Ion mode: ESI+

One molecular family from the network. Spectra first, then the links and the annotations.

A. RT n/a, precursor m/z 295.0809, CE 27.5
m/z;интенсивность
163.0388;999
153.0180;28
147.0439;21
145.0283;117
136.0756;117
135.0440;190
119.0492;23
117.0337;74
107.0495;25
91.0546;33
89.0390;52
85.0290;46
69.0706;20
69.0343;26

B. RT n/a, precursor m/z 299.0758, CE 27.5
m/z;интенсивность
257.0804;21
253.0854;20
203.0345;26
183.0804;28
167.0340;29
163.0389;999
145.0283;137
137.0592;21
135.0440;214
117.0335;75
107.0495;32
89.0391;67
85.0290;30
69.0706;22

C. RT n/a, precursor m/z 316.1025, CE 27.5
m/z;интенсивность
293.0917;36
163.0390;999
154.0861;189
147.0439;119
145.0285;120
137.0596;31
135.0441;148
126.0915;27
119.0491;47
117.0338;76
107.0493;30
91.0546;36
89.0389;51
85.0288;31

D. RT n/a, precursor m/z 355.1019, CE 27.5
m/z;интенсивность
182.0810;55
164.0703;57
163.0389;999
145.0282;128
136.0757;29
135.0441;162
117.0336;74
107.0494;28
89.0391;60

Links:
A to D: +60.0210, +C2H4O2
B to D: +56.0261, +C3H4O
B to C: +17.0267, +H3N

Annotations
D: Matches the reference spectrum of Chlorogenic Acid. Formula C16H18O9, ion [M+H]+, structure O=C(C=Cc1ccc(O)c(O)c1)OC1CC(O)(C(=O)O)CC(O)C1O. The isomer Cryptochlorogenic acid (O=C(C=Cc1ccc(O)c(O)c1)OC1C(O)CC(O)(C(=O)O)CC1O) fits about as well. Compound class: Organic oxygen compounds / Organooxygen compounds.
A: Ion formula C14H15O7+; adduct and structure open. Class: Cinnamic acids and derivatives.
B: Ion C13H15O8+, likely [M+H]+ of C13H14O8; structure open. Class: Cinnamic acids and derivatives.
C: Ion formula probably C13H18NO8+.
